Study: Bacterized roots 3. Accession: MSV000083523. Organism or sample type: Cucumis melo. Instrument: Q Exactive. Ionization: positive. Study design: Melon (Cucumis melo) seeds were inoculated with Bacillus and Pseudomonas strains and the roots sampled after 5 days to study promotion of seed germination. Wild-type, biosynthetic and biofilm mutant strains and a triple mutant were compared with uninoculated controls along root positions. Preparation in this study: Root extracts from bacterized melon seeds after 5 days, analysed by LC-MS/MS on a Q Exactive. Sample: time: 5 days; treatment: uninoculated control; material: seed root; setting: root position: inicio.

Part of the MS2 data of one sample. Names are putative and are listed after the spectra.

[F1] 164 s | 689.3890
89.1007 (2), 337.1634 (28, C16H26NaO6+), 375.2141 (11, C20H32NaO5+), 689.3880 (100, C36H58NaO11+ (precursor))
[F2] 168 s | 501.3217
95.0496 (22, C6H7O+), 95.0858 (15, C7H11+), 97.0652 (44, C6H9O+), 111.0807 (100, C7H11O+), 113.0600 (15, C6H9O2+), 123.0806 (19, C8H11O+), 137.0963 (43, C9H13O+), 139.0754 (16, C8H11O2+), 159.1161 (19, C12H15+), 161.0966 (16, C11H13O+), 165.0906 (30, C10H13O2+), 171.1173 (20, C13H15+), 179.1068 (12, C11H15O2+), 185.1338 (17), 235.1484 (13, C18H19+), 335.0953 (59), 483.3105 (65, C30H43O5+), 501.3163 (18, C30H45O6+ (precursor))
[F3] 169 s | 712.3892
83.0496 (12, C5H7O+), 95.0495 (6, C6H7O+), 95.0858 (6, C7H11+), 107.0857 (7, C8H11+), 135.0808 (13, C9H11O+), 145.1014 (7, C11H13+), 159.1176 (12, C12H15+), 161.0966 (14, C11H13O+), 163.0758 (6, C10H11O2+), 189.1284 (11, C13H17O+), 323.2014 (7, C22H27O2+), 341.2128 (14, C22H29O3+), 383.2226 (15, C24H31O4+), 401.2327 (100, C24H33O5+), 419.2577 (13), 479.2812 (22), 497.2914 (71), 515.3030 (6)
[F4] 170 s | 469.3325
81.0703 (24, C6H9+), 95.0853 (10, C7H11+), 107.0858 (25, C8H11+), 109.0649 (11, C7H9O+), 109.1013 (100, C8H13+), 119.0858 (9, C9H11+), 121.1013 (10), 123.1168 (13, C9H15+), 133.1016 (12, C10H13+), 135.1169 (7, C10H15+), 151.1122 (29, C10H15O+), 159.1174 (24, C12H15+), 171.1174 (24, C13H15+), 173.1330 (26, C13H17+), 177.1279 (9, C12H17O+), 433.3105 (10, C30H41O2+), 451.3209 (13, C30H43O3+), 469.3330 (50, C30H45O4+ (precursor))
[F5] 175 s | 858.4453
104.0708 (13, C4H10NO2+), 111.0805 (20, C7H11O+), 123.0806 (8, C8H11O+), 137.0963 (11, C9H13O+), 174.1129 (25, C8H16NO3+), 189.1277 (9, C13H17O+), 190.1441 (14, C9H20NO3+), 216.1236 (11, C10H18NO4+), 234.1340 (100, C10H20NO5+), 294.1548 (41, C12H24NO7+), 325.2161 (8, C22H29O2+), 463.2856 (7, C30H39O4+), 481.2951 (11, C30H41O5+), 499.3045 (10, C30H43O6+), 560.3254 (8), 643.3467 (8), 661.3550 (7), 790.3987 (8)
[F6] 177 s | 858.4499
97.0650 (9, C6H9O+), 104.0708 (10, C4H10NO2+), 111.0806 (13, C7H11O+), 122.0815 (10, C4H12NO3+), 135.0804 (10, C9H11O+), 137.0960 (9, C9H13O+), 147.1170 (9, C11H15+), 159.1176 (9, C12H15+), 174.1128 (20, C8H16NO3+), 189.1270 (15, C13H17O+), 190.1437 (12, C9H20NO3+), 216.1238 (13, C10H18NO4+), 234.1340 (100, C10H20NO5+), 294.1547 (45, C12H24NO7+), 325.2158 (10, C22H29O2+), 463.2854 (23, C30H39O4+), 481.2952 (59, C30H41O5+), 499.3051 (28, C30H43O6+)
[F7] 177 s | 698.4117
81.0701 (100, C6H9+), 95.0855 (26, C7H11+), 107.0854 (28, C8H11+), 135.0803 (26, C9H11O+), 141.0911 (24, C8H13O2+), 145.1014 (27, C11H13+), 147.1170 (47, C11H15+), 149.0963 (30, C10H13O+), 171.1173 (30, C13H15+), 175.1118 (30, C12H15O+), 189.1276 (72, C13H17O+), 325.2161 (29, C22H29O2+), 343.2283 (25, C22H31O3+), 367.2287 (30, C24H31O3+), 385.2382 (67, C24H33O4+), 447.2922 (29), 465.3008 (89), 483.3105 (74)
[F8] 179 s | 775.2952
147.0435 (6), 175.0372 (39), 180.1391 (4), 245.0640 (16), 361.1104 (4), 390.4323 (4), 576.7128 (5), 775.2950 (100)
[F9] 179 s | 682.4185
81.0702 (50, C6H9+), 83.0494 (14, C5H7O+), 107.0857 (20, C8H11+), 121.1012 (15), 123.0802 (18, C8H11O+), 147.0808 (14, C10H11O+), 159.1172 (22, C12H15+), 177.1276 (15, C12H17O+), 191.1437 (14, C13H19O+), 195.1380 (18, C12H19O2+), 327.2319 (86, C22H31O2+), 339.2329 (19, C23H31O2+), 351.2323 (15, C24H31O2+), 369.2432 (100, C24H33O3+), 387.2560 (14), 449.3056 (27), 455.3157 (29, C29H43O4+), 485.3269 (43, C30H45O5+)
[F10] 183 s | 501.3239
95.0856 (41, C7H11+), 107.0856 (18, C8H11+), 113.0963 (100, C7H13O+), 123.0805 (28, C8H11O+), 145.1017 (15, C11H13+), 147.1174 (27, C11H15+), 149.0961 (21, C10H13O+), 167.1069 (28, C10H15O2+), 171.1171 (18, C13H15+), 175.1123 (8, C12H15O+), 189.1277 (27, C13H17O+), 189.1491 (15, C10H21O3+), 190.1524 (13), 241.1592 (9, C17H21O+), 423.2921 (14), 447.2888 (8, C30H39O3+), 465.3000 (29, C30H41O4+), 483.3112 (47, C30H43O5+)
[F11] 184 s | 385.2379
107.0854 (21, C8H11+), 135.0808 (29, C9H11O+), 147.1169 (56, C11H15+), 161.1331 (32, C12H17+), 175.1122 (15, C12H15O+), 189.1276 (37, C13H17O+), 209.1327 (26, C16H17+), 223.1478 (48, C17H19+), 247.1480 (27), 249.1634 (34, C19H21+), 291.1752 (56, C21H23O+), 307.2053 (58, C22H27O+), 325.2168 (75, C22H29O2+), 341.2126 (50, C22H29O3+), 343.2273 (62, C22H31O3+), 349.2190 (29), 367.2278 (79, C24H31O3+), 385.2379 (100, C24H33O4+ (precursor))
[F12] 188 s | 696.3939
97.0650 (9, C6H9O+), 111.0806 (51, C7H11O+), 113.0599 (10, C6H9O2+), 123.0805 (24, C8H11O+), 135.0802 (10, C9H11O+), 139.0757 (31, C8H11O2+), 145.1015 (17, C11H13+), 147.1167 (10, C11H15+), 165.0917 (25), 175.1120 (10, C12H15O+), 183.1175 (16, C14H15+), 187.1126 (9, C13H15O+), 189.1266 (30), 369.2077 (18, C23H29O4+), 387.2190 (18), 463.2809 (31), 481.2952 (100), 499.3055 (96, C30H43O6+)
[F13] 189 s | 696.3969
107.0860 (12, C8H11+), 111.0806 (48, C7H11O+), 113.0600 (20, C6H9O2+), 123.0805 (31, C8H11O+), 135.0805 (15, C9H11O+), 139.0757 (25, C8H11O2+), 145.1014 (16, C11H13+), 147.1170 (17, C11H15+), 159.1170 (17, C12H15+), 165.0909 (28), 171.1171 (14, C13H15+), 189.1281 (31, C13H17O+), 369.2076 (18, C23H29O4+), 383.2225 (20), 401.2329 (28), 463.2888 (29, C23H43O9+), 481.2957 (100), 499.3053 (76, C30H43O6+)
[F14] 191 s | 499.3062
95.0493 (38, C6H7O+), 97.0650 (45, C6H9O+), 111.0806 (100, C7H11O+), 113.0598 (37, C6H9O2+), 123.0806 (36, C8H11O+), 139.0755 (39, C8H11O2+), 145.1014 (24, C11H13+), 159.1171 (29, C12H15+), 161.0965 (29, C11H13O+), 165.0913 (34, C10H13O2+), 171.1171 (22, C13H15+), 183.1171 (26, C14H15+), 187.1121 (25, C13H15O+), 189.1277 (31, C13H17O+), 369.2065 (40, C23H29O4+), 387.2170 (29, C23H31O5+), 481.2958 (68, C30H41O5+), 499.3065 (28, C30H43O6+ (precursor))
[F15] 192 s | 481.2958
95.0493 (62, C6H7O+), 97.0649 (24, C6H9O+), 105.0700 (14, C8H9+), 107.0857 (14, C8H11+), 111.0806 (16, C7H11O+), 123.0805 (31, C8H11O+), 133.1013 (11, C10H13+), 139.0755 (26, C8H11O2+), 145.1013 (17, C11H13+), 147.1170 (25, C11H15+), 159.1171 (16, C12H15+), 161.0963 (11, C11H13O+), 165.0912 (13, C10H13O2+), 171.1170 (15, C13H15+), 175.1120 (14, C12H15O+), 189.1275 (29, C13H17O+), 463.2851 (22, C30H39O4+), 481.2956 (100, C30H41O5+ (precursor))
[F16] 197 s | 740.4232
81.0702 (20, C6H9+), 83.0858 (35, C6H11+), 109.1015 (21, C8H13+), 135.0810 (14, C9H11O+), 147.1172 (25, C11H15+), 149.0963 (16, C10H13O+), 171.1175 (17, C13H15+), 189.1277 (40, C13H17O+), 307.2057 (18, C22H27O+), 325.2163 (37, C22H29O2+), 343.2281 (28, C22H31O3+), 367.2281 (43, C24H31O3+), 383.2580 (20, C25H35O3+), 385.2379 (100, C24H33O4+), 403.2489 (36, C24H35O5+), 465.3005 (23), 467.3180 (20, C30H43O4+), 483.3112 (17, C30H43O5+)
[F17] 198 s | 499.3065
95.0493 (100, C6H7O+), 97.0650 (95, C6H9O+), 105.0701 (30, C8H9+), 111.0806 (67, C7H11O+), 123.0806 (26, C8H11O+), 133.1014 (34, C10H13+), 145.1013 (34, C11H13+), 147.1172 (37, C11H15+), 151.1119 (24, C10H15O+), 159.1171 (39, C12H15+), 161.0965 (67, C11H13O+), 171.1174 (32, C13H15+), 175.1122 (32, C12H15O+), 187.1119 (24, C13H15O+), 189.1274 (49, C13H17O+), 265.1953 (23, C20H25+), 463.2856 (38, C30H39O4+), 481.2958 (56, C30H41O5+)
[F18] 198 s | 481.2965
95.0493 (64, C6H7O+), 97.0650 (24, C6H9O+), 105.0702 (12, C8H9+), 107.0857 (9, C8H11+), 111.0804 (13, C7H11O+), 119.0855 (9, C9H11+), 123.0809 (17, C8H11O+), 145.1017 (10, C11H13+), 147.1170 (22, C11H15+), 159.1171 (11, C12H15+), 161.0965 (12, C11H13O+), 171.1174 (12, C13H15+), 175.1127 (15, C12H15O+), 187.1128 (9, C13H15O+), 189.1279 (29, C13H17O+), 279.1761 (9), 463.2845 (19, C30H39O4+), 481.2965 (100, C30H41O5+ (precursor))
[F19] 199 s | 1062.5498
85.0286 (56, C4H5O2+), 87.0080 (26, C3H3O3+), 97.0286 (24, C5H5O2+), 105.0185 (84, C3H5O4+), 107.0857 (17, C8H11+), 109.0286 (28, C6H5O2+), 109.1013 (42, C8H13+), 127.0391 (100, C6H7O3+), 145.0499 (29, C6H9O4+), 173.1329 (37, C13H17+), 189.1642 (19, C14H21+), 203.1799 (37, C15H23+), 231.0503 (51, C9H11O7+), 245.1898 (19, C17H25O+), 249.0608 (20, C9H13O8+), 419.3315 (77, C30H43O+), 437.3419 (86, C30H45O2+), 455.3540 (23, C30H47O3+)
[F20] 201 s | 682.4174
83.0858 (44, C6H11+), 107.0857 (17, C8H11+), 109.1014 (35, C8H13+), 135.0806 (15, C9H11O+), 137.0963 (18, C9H13O+), 145.1014 (20, C11H13+), 147.1171 (27, C11H15+), 151.1119 (19, C10H15O+), 171.1170 (14, C13H15+), 179.1068 (14, C11H15O2+), 189.1277 (41, C13H17O+), 307.2057 (27, C22H27O+), 325.2166 (60, C22H29O2+), 343.2275 (50, C22H31O3+), 367.2276 (57, C24H31O3+), 385.2380 (100, C24H33O4+), 403.2487 (29, C24H35O5+), 467.3161 (33)

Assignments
F1 (689.3890): The ion is C36H58NaO11+. Class: Steroids and steroid derivatives.
F2 (501.3217): The ion is C30H45O6+. Class: Steroids and steroid derivatives.
Candidates, with the chance of each: Cucurbitacin F, CC(C)(O)C=CC(=O)C(C)(O)C1C(O)CC2(C)C3CC=C4C(CC(O)C(O)C4(C)C)C3(C)C(=O)CC12C as [M+H-H2O]+: 47% | 11-Deoxocucurbitacin I, CC(C)(O)C=CC(=O)C(C)(O)C1C(O)CC2(C)C3CC=C4C(C=C(O)C(=O)C4(C)C)C3(C)CCC12C as [M+H]+: 12% | CC(C)(O)C=CC(=O)C(C)(O)C1C(O)CC2(C)C3CC=C4C(CCC(O)C4(C)C)C3(CO)C(=O)CC12C as [M+H-H2O]+: 9% | CC(C)C=CC(=O)C(C)(O)C1C(O)CC2(C)C3CC=C4C(CC(O)C(=O)C4(C)C)C3(C)C(=O)CC12C as [M+H]+: 6% | 2-deoxycucurbitacin D, CC(C)(O)C=CC(=O)C(C)(O)C1C(O)CC2(C)C3CC=C4C(CCC(=O)C4(C)C)C3(C)C(=O)CC12C as [M+H]+: 4% | something else: 22%
F3 (712.3892): C36H58NO13+; most likely C36H54O13 as [M+NH4]+. No structure assigned.
F4 (469.3325): The ion is C30H45O4+.
F5 (858.4453): The ion is C42H68NO17+.
F6 (858.4499): The ion is C42H68NO17+.
F7 (698.4117): C36H60NO12+; most likely C36H56O12 as [M+NH4]+. No structure assigned.
Candidates for C36H56O12 [M+NH4]+, with the chance of each: CC(=CC1CC(C)(O)C2C(CC3(C)C4C(O)C=C5C(CC(OC6OC(CO)C(O)C(O)C6O)C(O)C5(C)C)C4(C)C(=O)CC23C)O1)CO: 7% | CC(C)(O)C=CC(O)C(C)(O)C1C(O)CC2(C)C3CC=C4C(CC(OC5OC(CO)C(O)C(O)C5O)C(=O)C4(C)C)C3(C)C(=O)CC12C (in silico): 6% | something else: 87%
F8 (775.2952): Unassigned.
F9 (682.4185): C36H60NO11+; most likely C36H56O11 as [M+NH4]+. No structure assigned.
F10 (501.3239): The ion is C30H45O6+. This ion alone may not settle the call.
F11 (385.2379): The ion is C24H33O4+.
F12 (696.3939): Level 3: C36H54O12 | [M+NH4]+ | arvenin III or isomer | CC(C)(O)C=CC(=O)C(C)(O)C1C(O)CC2(C)C3CC=C4C(CC(OC5OC(CO)C(O)C(O)C5O)C(=O)C4(C)C)C3(C)C(=O)CC12C
F13 (696.3969): Level 3: C36H54O12 | [M+NH4]+ | arvenin III or isomer | CC(C)(O)C=CC(=O)C(C)(O)C1C(O)CC2(C)C3CC=C4C(CC(OC5OC(CO)C(O)C(O)C5O)C(=O)C4(C)C)C3(C)C(=O)CC12C
F14 (499.3062): The ion is C30H43O6+. Class: Steroids and steroid derivatives.
F15 (481.2958): The ion is C30H41O5+.
F16 (740.4232): C38H62NO13+; most likely C38H58O13 as [M+NH4]+. No structure assigned. Class: Steroids and steroid derivatives.
Candidates for C38H58O13 [M+NH4]+, with the chance of each: CC(=O)OC(C)(C)C=CC(O)C(C)(O)C1C(O)CC2(C)C3CC=C4C(CC(OC5OC(CO)C(O)C(O)C5O)C(=O)C4(C)C)C3(C)C(=O)CC12C (in silico): 14% | something else: 86%
F17 (499.3065): The ion is C30H43O6+.
F18 (481.2965): The ion is C30H41O5+. Class: Steroids and steroid derivatives.
F19 (1062.5498): C51H84NO22+; most likely C51H80O22 as [M+NH4]+. No structure assigned. Class: Prenol lipids.
F20 (682.4174): C36H60NO11+; most likely C36H56O11 as [M+NH4]+. No structure assigned.
